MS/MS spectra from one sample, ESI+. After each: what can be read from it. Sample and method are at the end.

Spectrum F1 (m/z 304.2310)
57.0705 (20, C4H9+), 61.0112 (44, C2H5S+), 69.0703 (30, C5H9+), 83.0858 (25, C6H11+), 95.0857 (22, C7H11+), 97.1013 (18, C7H13+), 109.1014 (21, C8H13+), 121.1013 (27, C9H13+), 135.1170 (30, C10H15+), 139.1120 (18, C9H15O+), 191.1797 (58, C14H23+), 209.1904 (43, C14H25O+ loss of C2H9NOS), 287.2043 (100, C16H31O2S+ loss of NH3), 304.2354 (21)
Call: Ion formula C16H34NO2S+; adduct and structure open. Elutes at 329 s.

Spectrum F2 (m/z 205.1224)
69.0339 (21, C4H5O+), 93.0700 (12, C7H9+), 107.0856 (22, C8H11+ loss of C5H6O2), 113.9637 (12), 121.1013 (27, C9H13+ loss of C4H4O2), 131.0857 (16, C10H11+ loss of C3H6O2), 135.0806 (46, C9H11O+ loss of C4H6O), 149.0963 (37, C10H13O+ loss of C3H4O), 149.1327 (25, C11H17+ loss of C2O2), 159.1170 (42, C12H15+ loss of CH2O2), 163.1118 (23, C11H15O+ loss of C2H2O), 177.1276 (100, C12H17O+ loss of CO), 187.1119 (14, C13H15O+ loss of H2O), 205.1226 (85, precursor)
Call: Ion formula C13H17O2+; adduct and structure open. Elutes at 326 s.

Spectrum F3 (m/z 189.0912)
69.0340 (8, C4H5O+), 91.0546 (11, C7H7+ loss of C5H6O2), 105.0701 (52, C8H9+ loss of C4H4O2), 117.0700 (26, C9H9+ loss of C3H4O2), 119.0860 (26, C9H11+ loss of C3H2O2), 128.0623 (8, C10H8+•), 133.0650 (8, C9H9O+ loss of C3H4O), 133.1013 (58, C10H13+ loss of C2O2), 135.0806 (10, C9H11O+ loss of C3H2O), 143.0859 (18, C11H11+ loss of CH2O2), 146.0733 (14, C10H10O+•), 147.1171 (9), 161.0963 (80, C11H13O+ loss of CO), 189.0910 (100, precursor)
Call: Ion formula C12H13O2+; adduct and structure open. Elutes at 358 s.

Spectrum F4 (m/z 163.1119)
79.0545 (9, C6H7+ loss of C5H8O), 81.0701 (7, C6H9+ loss of C5H6O), 91.0543 (6, C7H7+ loss of C4H8O), 93.0701 (24, C7H9+ loss of C4H6O), 105.0701 (7, C8H9+ loss of C3H6O), 107.0493 (21, C7H7O+ loss of C4H8), 107.0857 (55, C8H11+ loss of C3H4O), 117.0699 (10, C9H9+ loss of C2H6O), 121.1014 (18, C9H13+ loss of C2H2O), 135.0805 (43, C9H11O+ loss of C2H4), 135.1170 (15, C10H15+ loss of CO), 140.0301 (9), 145.1014 (23, C11H13+ loss of H2O), 163.1118 (100, precursor)
Call: Ion formula C11H15O+; adduct and structure open. Elutes at 334 s.

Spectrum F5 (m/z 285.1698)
57.0705 (7, C4H9+), 81.0704 (5, C6H9+), 95.0857 (10, C7H11+), 107.0855 (6, C8H11+), 109.1012 (13, C8H13+), 119.0857 (6, C9H11+), 123.0806 (5, C8H11O+), 137.1328 (30, C10H17+), 147.1169 (19, C11H15+), 165.1277 (100, C11H17O+), 193.1226 (73, C12H17O2+ loss of C3H8O3), 197.1539 (42, C12H21O2+ loss of C3H4O3), 207.1387 (16, C13H19O2+ loss of C2H6O3), 225.1494 (12, C13H21O3+ loss of C2H4O2)
Call: C15H25O5+; most likely C15H24O5 as [M+H]+. No structure assigned. Elutes at 337 s.

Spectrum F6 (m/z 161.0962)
81.0702 (3, C6H9+ loss of C5H4O), 91.0544 (15, C7H7+ loss of C4H6O), 93.0701 (4, C7H9+ loss of C4H4O), 105.0701 (37, C8H9+ loss of C3H4O), 107.0857 (5, C8H11+ loss of C3H2O), 119.0858 (22, C9H11+ loss of C2H2O), 133.0651 (6, C9H9O+ loss of C2H4), 133.1013 (26, C10H13+ loss of CO), 137.9689 (4), 138.0349 (3), 143.0858 (9, C11H11+ loss of H2O), 146.0731 (4, C10H10O+•), 155.9819 (4), 161.0963 (100, precursor)
Call: Ion formula C11H13O+; adduct and structure open. May be an in-source fragment of F3. Elutes at 355 s.

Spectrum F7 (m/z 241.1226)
69.0339 (56, C4H5O+), 91.0544 (18, C7H7+), 105.0701 (10, C8H9+), 129.0701 (7, C10H9+), 143.0857 (11, C11H11+ loss of C5H6O2), 157.1016 (5, C12H13+ loss of C4H4O2), 171.0807 (13, C12H11O+ loss of C4H6O), 171.1169 (10, C13H15+ loss of C3H2O2), 185.1328 (52, C14H17+ loss of C2O2), 195.1172 (5, C15H15+ loss of CH2O2), 213.1277 (100, C15H17O+ loss of CO), 241.1227 (57, precursor)
Call: Ion formula C16H17O2+; adduct and structure open. Elutes at 368 s.

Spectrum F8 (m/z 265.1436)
69.0339 (10, C4H5O+), 107.0856 (6, C8H11+), 119.0857 (5, C9H11+), 121.1013 (8, C9H13+), 135.0805 (11, C9H11O+), 149.0963 (7, C10H13O+), 149.1327 (13, C11H17+), 159.1171 (16, C12H15+), 177.1276 (91, C12H17O+ loss of C3H4O3), 187.1120 (12, C13H15O+ loss of C2H6O3), 205.1227 (100, C13H17O2+ loss of C2H4O2), 233.1176 (11, C14H17O3+ loss of CH4O), 237.1492 (7, C14H21O3+ loss of CO), 265.1440 (14, precursor)
Call: Ion formula C15H21O4+; adduct and structure open. Likely class: Prenol lipids. Elutes at 327 s.

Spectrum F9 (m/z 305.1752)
69.0339 (41, C4H5O+), 105.0700 (18, C8H9+), 129.0702 (5, C10H9+), 143.0858 (64, C11H11+), 157.1016 (58, C12H13+), 171.1167 (6, C13H15+), 185.1327 (39, C14H17+), 195.1169 (5, C15H15+), 199.1122 (20, C14H15O+), 213.1277 (100, C15H17O+ loss of C3H8O3), 229.0916 (5), 241.1228 (75, C16H17O2+ loss of C2H8O2), 245.1525 (6), 273.1491 (9, C17H21O3+ loss of CH4O)
Call: Ion formula C18H25O4+; adduct and structure open. Elutes at 368 s.

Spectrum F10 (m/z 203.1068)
91.0543 (15, C7H7+), 95.0857 (13, C7H11+), 105.0700 (33, C8H9+ loss of C5H6O2), 107.0857 (13, C8H11+ loss of C5H4O2), 119.0858 (54, C9H11+ loss of C4H4O2), 131.0859 (17, C10H11+ loss of C3H4O2), 133.1014 (33, C10H13+ loss of C3H2O2), 142.0777 (13, C11H10+•), 147.0807 (14, C10H11O+ loss of C3H4O), 147.1171 (67, C11H15+ loss of C2O2), 157.1016 (34, C12H13+ loss of CH2O2), 161.0964 (19, C11H13O+ loss of C2H2O), 175.1120 (100, C12H15O+ loss of CO), 203.1067 (85, precursor)
Call: Ion formula C13H15O2+; adduct and structure open. Elutes at 346 s.

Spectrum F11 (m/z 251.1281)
69.0339 (5, C4H5O+), 93.0701 (6, C7H9+), 107.0858 (9, C8H11+), 121.1014 (6, C9H13+), 135.0806 (8, C9H11O+), 135.1169 (9, C10H15+), 145.1013 (14, C11H13+), 163.1120 (100, C11H15O+ loss of C3H4O3), 173.0964 (6, C12H13O+ loss of C2H6O3), 191.1069 (63, C12H15O2+ loss of C2H4O2), 205.1229 (8, C13H17O2+ loss of CH2O2), 219.1023 (5, C13H15O3+ loss of CH4O), 223.1335 (10, C13H19O3+ loss of CO), 251.1279 (9, precursor)
Call: Ion formula C14H19O4+; adduct and structure open. Elutes at 335 s.

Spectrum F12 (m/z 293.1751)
107.0857 (8, C8H11+), 121.1015 (6, C9H13+), 135.0805 (12, C9H11O+), 145.1015 (6, C11H13+), 149.0966 (6, C10H13O+), 159.1172 (10, C12H15+), 163.1125 (6, C11H15O+), 187.1482 (17, C14H19+), 191.1433 (6, C13H19O+), 205.1590 (77, C14H21O+ loss of C3H4O3), 215.1438 (14, C15H19O+ loss of C2H6O3), 233.1541 (100, C15H21O2+ loss of C2H4O2), 265.1801 (8, C16H25O3+ loss of CO), 293.1749 (10, precursor)
Call: Ion formula C17H25O4+; adduct and structure open. Elutes at 366 s.

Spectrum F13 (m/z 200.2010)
57.0704 (6, C4H9+), 71.0493 (1, C4H7O+), 71.0860 (3, C5H11+), 74.0604 (4, C3H8NO+), 85.1015 (1, C6H13+), 88.0760 (14, C4H10NO+), 97.1014 (1, C7H13+), 102.0914 (11, C5H12NO+ loss of C7H14), 116.1070 (2, C6H14NO+ loss of C6H12), 117.9601 (1), 130.1230 (1, C7H16NO+ loss of C5H10), 135.9706 (1), 176.9814 (1), 200.2011 (100, precursor)
Call: C12H26NO+; most likely C12H25NO as [M+H]+. No structure assigned. Likely class: Fatty Acyls. Elutes at 359 s.
Structure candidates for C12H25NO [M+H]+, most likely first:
0.38 Dodecanamide, CCCCCCCCCCCC(N)=O
0.06 N,N-Dimethyldecanamide, CCCCCCCCCC(=O)N(C)C
0.56 none of these

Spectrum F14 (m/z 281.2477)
55.0548 (31, C4H7+), 57.0705 (56, C4H9+), 67.0546 (48, C5H7+), 69.0703 (56, C5H9+), 71.0859 (66, C5H11+), 81.0702 (97, C6H9+), 83.0858 (66, C6H11+), 95.0857 (100, C7H11+), 97.1014 (54, C7H13+), 109.1014 (52, C8H13+), 119.0856 (31, C9H11+), 133.1015 (31, C10H13+), 147.1168 (46, C11H15+), 155.1429 (33, C10H19O+)
Call: Ion formula C18H33O2+; adduct and structure open. Likely class: Fatty Acyls. Elutes at 357 s.
Structure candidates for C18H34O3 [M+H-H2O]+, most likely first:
0.30 10-Oxooctadecanoic acid, CCCCCCCCC(=O)CCCCCCCCC(=O)O
0.03 FA 18:1+1O, CCCCCCCCC1OC1CCCCCCCC(=O)O
0.67 none of these

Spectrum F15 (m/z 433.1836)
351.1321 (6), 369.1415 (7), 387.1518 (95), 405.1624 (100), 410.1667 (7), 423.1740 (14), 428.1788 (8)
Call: No annotation. Elutes at 372 s.

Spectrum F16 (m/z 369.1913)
69.0340 (6, C4H5O+), 81.0338 (5, C5H5O+), 119.0861 (5, C9H11+), 147.1170 (19, C11H15+), 157.1016 (7, C12H13+), 175.1120 (46, C12H15O+), 203.1069 (100, C13H15O2+), 221.1177 (6, C13H17O3+), 231.1020 (16), 235.1334 (15, C14H19O3+), 249.1488 (13, C15H21O3+), 263.1281 (17, C15H19O4+), 277.1440 (21, C16H21O4+ loss of C3H8O3), 281.1754 (5, C16H25O4+ loss of C3H4O3)
Call: C19H29O7+; most likely C19H28O7 as [M+H]+. No structure assigned. Elutes at 346 s.

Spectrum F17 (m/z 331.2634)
69.0703 (12, C5H9+), 81.0701 (7, C6H9+), 83.0857 (8, C6H11+), 95.0856 (7, C7H11+), 107.0856 (12, C8H11+), 119.0856 (11, C9H11+), 121.1015 (10, C9H13+), 133.1013 (15, C10H13+), 135.0807 (11, C9H11O+), 135.1169 (10, C10H15+), 175.1483 (9, C13H19+), 191.1431 (17, C13H19O+), 303.2687 (27, C21H35O+ loss of CO), 331.2636 (100, precursor)
Call: Ion formula C22H35O2+; adduct and structure open. Elutes at 364 s.

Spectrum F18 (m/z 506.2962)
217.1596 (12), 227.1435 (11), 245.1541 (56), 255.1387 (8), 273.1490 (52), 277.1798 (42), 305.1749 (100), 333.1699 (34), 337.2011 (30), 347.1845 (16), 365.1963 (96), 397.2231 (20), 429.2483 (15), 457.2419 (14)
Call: No confident match or formula. Elutes at 356 s.

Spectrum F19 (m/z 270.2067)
70.0656 (55, C4H8N+), 71.0859 (5, C5H11+), 116.0708 (100, C5H10NO2+), 178.1309 (8), 270.2066 (11, precursor)
Call: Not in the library, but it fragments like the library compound (CCCCCCCCCCCC(=O)N1CCCC1C(=O)O) offset by -28.0313 = -C2H4. (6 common, 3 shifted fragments) Likely C15H27NO3, observed as [M+H]+. Most simply C2H4 fewer (chain two carbons shorter), position undetermined. Elutes at 334 s.

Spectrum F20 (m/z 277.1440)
69.0339 (12, C4H5O+), 81.0702 (7, C6H9+), 105.0702 (6, C8H9+), 119.0858 (9, C9H11+), 131.0856 (10, C10H11+), 133.1013 (6, C10H13+), 137.0599 (43, C8H9O2+), 147.1171 (18, C11H15+), 157.1014 (17, C12H13+), 161.0962 (8, C11H13O+), 175.1120 (44, C12H15O+), 185.0965 (9, C13H13O+ loss of C3H8O3), 203.1069 (100, C13H15O2+ loss of C3H6O2), 231.1051 (9)
Call: Ion formula C16H21O4+; adduct and structure open. May be an in-source fragment of F16. Elutes at 346 s.

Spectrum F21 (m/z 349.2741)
81.0700 (6, C6H9+), 95.0856 (6, C7H11+), 107.0857 (7, C8H11+), 119.0855 (7, C9H11+), 121.1012 (6, C9H13+), 123.0806 (5, C8H11O+), 133.1012 (6, C10H13+), 161.1328 (6, C12H17+), 165.1274 (5, C11H17O+), 175.1485 (4, C13H19+), 179.1430 (4, C12H19O+), 191.1431 (10, C13H19O+), 303.2687 (38, C21H35O+ loss of CH2O2), 331.2635 (100, C22H35O2+ loss of H2O)
Call: Ion formula C22H37O3+; adduct and structure open. Elutes at 356 s.
Structure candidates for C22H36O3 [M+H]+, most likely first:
0.06 CC=Cc1oc(CCCCCCCCCCCCC(=O)O)c(C)c1C (in silico)
0.06 CCCC=Cc1oc(CCCCCCCCCCC(=O)O)c(C)c1C
0.88 none of these

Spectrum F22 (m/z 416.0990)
78.9674 (46, CH3S2+), 106.9985 (100, C3H7S2+), 265.0864 (29, C17H13O3+), 293.0809 (5, C18H13O4+)
Call: Ion C21H22NO4S2+; neutral C21H21NO4S2, RDBE 12; structure open. Elutes at 373 s.

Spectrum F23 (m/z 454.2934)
57.0705 (11, C4H9+), 62.0606 (29, C2H8NO+), 71.0859 (8, C5H11+), 85.1015 (6, C6H13+), 95.0859 (7, C7H11+), 155.0106 (8, C3H8O5P+), 282.2796 (11, C18H36NO+), 295.9242 (4), 313.2742 (100, C19H37O3+), 413.2661 (6, C19H42O7P+ loss of C2H3N)
Call: Level 3: LPE 16:0 | C21H44NO7P | [M+H]+. Branching and the place of the chain on the backbone are not determined. Elutes at 372 s.

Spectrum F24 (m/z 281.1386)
57.0341 (16, C3H5O+), 61.0290 (13, C2H5O2+), 69.0339 (31, C4H5O+), 85.0287 (11, C4H5O2+), 91.0392 (11, C3H7O3+), 107.0856 (47, C8H11+), 111.0442 (11, C6H7O2+), 119.0857 (11, C9H11+), 135.0806 (100, C9H11O+), 161.0962 (41, C11H13O+), 189.0912 (52, C12H13O2+ loss of C3H8O3), 217.0859 (10, C13H13O3+ loss of C2H8O2), 221.1179 (14, C13H17O3+ loss of C2H4O2), 249.1125 (15, C14H17O4+ loss of CH4O)
Call: Ion formula C15H21O5+; adduct and structure open. Elutes at 333 s.

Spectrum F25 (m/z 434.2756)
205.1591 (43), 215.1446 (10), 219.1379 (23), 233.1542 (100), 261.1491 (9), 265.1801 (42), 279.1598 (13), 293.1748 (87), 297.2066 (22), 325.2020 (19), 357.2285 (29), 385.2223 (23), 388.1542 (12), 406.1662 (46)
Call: No annotation. Elutes at 367 s.

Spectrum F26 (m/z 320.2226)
71.0859 (5, C5H11+), 120.0809 (100, C8H10N+ phenylalanine immonium), 166.0865 (74, C9H12NO2+)
Call: Neutral formula C19H29NO3 ([M+H]+); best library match Phe-C10:0, SMILES C(CCCCCC)CCC(=O)NC(Cc1ccccc1)C(=O)O. Elutes at 365 s.

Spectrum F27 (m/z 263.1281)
105.0700 (5, C8H9+), 119.0856 (6), 131.0858 (5), 147.0804 (5), 147.1170 (19, C11H15+), 157.1015 (16, C12H13+), 161.0963 (6, C11H13O+), 175.0773 (4), 175.1120 (61, C12H15O+ loss of C3H4O3), 185.0962 (12, C13H13O+ loss of C2H6O3), 203.1069 (100, C13H15O2+ loss of C2H4O2), 231.1025 (10, C14H15O3+ loss of CH4O), 235.1333 (5, C14H19O3+ loss of CO), 263.1281 (17, precursor)
Call: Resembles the [M+H-H2O]+ spectrum of Genipin (COC(=O)C1=COC(O)C2C(CO)=CCC12, m/z 209.0808); the precursor differs by +C4H6. (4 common, 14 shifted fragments) That gives C15H19O4+. The scaffold is a hypothesis. Elutes at 350 s.

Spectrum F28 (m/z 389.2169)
159.1168 (4, C12H15+), 177.1276 (54, C12H17O+), 187.1121 (4, C13H15O+), 205.1228 (100, C13H17O2+), 233.1179 (15), 237.1486 (27, C14H21O3+), 265.1438 (86), 269.1755 (15, C15H25O4+), 297.1703 (12, C16H25O5+ loss of C3H8O3), 329.1971 (5, C17H29O6+ loss of C2H4O2)
Call: C19H33O8+; most likely C19H32O8 as [M+H]+. No structure assigned. Elutes at 328 s.

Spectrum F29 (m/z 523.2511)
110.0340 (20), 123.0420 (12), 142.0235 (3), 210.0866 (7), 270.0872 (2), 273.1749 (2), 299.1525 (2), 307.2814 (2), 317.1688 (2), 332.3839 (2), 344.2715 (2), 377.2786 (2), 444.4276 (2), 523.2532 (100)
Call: No annotation. Elutes at 373 s.

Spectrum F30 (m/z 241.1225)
69.0339 (13, C4H5O+), 91.0544 (16, C7H7+), 93.0701 (10, C7H9+), 105.0700 (12, C8H9+), 107.0857 (13, C8H11+), 121.0651 (10, C8H9O+), 129.0699 (8, C10H9+), 143.0857 (11, C11H11+ loss of C5H6O2), 149.0603 (10, C9H9O2+ loss of C7H8), 171.0806 (21, C12H11O+ loss of C4H6O), 185.1328 (52, C14H17+ loss of C2O2), 195.1176 (7, C15H15+ loss of CH2O2), 213.1278 (100, C15H17O+ loss of CO), 241.1229 (64, precursor)
Call: Ion formula C16H17O2+; adduct and structure open. Elutes at 332 s.

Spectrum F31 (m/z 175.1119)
91.0543 (8, C7H7+ loss of C5H8O), 92.9004 (5), 105.0699 (15, C8H9+ loss of C4H6O), 119.0858 (20, C9H11+ loss of C3H4O), 121.1011 (5, C9H13+ loss of C3H2O), 133.1016 (7, C10H13+ loss of C2H2O), 142.0776 (6, C11H10+•), 147.0444 (6), 147.1170 (23, C11H15+ loss of CO), 151.9377 (20), 157.1013 (17, C12H13+ loss of H2O), 160.0885 (5, C11H12O+•), 169.9494 (4), 175.1120 (100, precursor)
Call: Ion formula C12H15O+; adduct and structure open. Co-elutes with F27, which gives this ion as a fragment: possibly formed in the source. Elutes at 347 s.

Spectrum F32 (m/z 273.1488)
69.0339 (38, C4H5O+), 91.0543 (8, C7H7+), 105.0700 (89, C8H9+), 129.0703 (6, C10H9+), 135.0805 (8, C9H11O+), 143.0858 (33, C11H11+), 157.1014 (56, C12H13+), 171.0807 (7, C12H11O+), 171.1172 (7, C13H15+), 185.1327 (42, C14H17+ loss of C3H4O3), 195.1170 (13, C15H15+ loss of C2H6O3), 213.1277 (100, C15H17O+ loss of C2H4O2), 241.1226 (73, C16H17O2+ loss of CH4O), 273.1484 (8, precursor)
Call: Ion formula C17H21O3+; adduct and structure open. Elutes at 369 s.

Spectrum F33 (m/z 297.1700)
69.0339 (5, C4H5O+), 121.1013 (6, C9H13+), 133.0648 (5, C9H9O+), 149.1327 (6, C11H17+), 159.1172 (10, C12H15+), 177.1276 (74, C12H17O+), 187.1120 (8, C13H15O+), 205.1227 (100, C13H17O2+ loss of C3H8O3), 219.1377 (4, C14H19O2+ loss of C2H6O3), 233.1176 (17, C14H17O3+ loss of C2H8O2), 237.1489 (18, C14H21O3+ loss of C2H4O2), 265.1438 (37, C15H21O4+ loss of CH4O)
Call: C16H25O5+; most likely C16H24O5 as [M+H]+. No structure assigned. Elutes at 327 s.

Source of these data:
Study organism: Bacteria
MS platform: Q Exactive
Run details: treatment: iron added; strain: JB182
Title: Cheese culture extracts 20190516
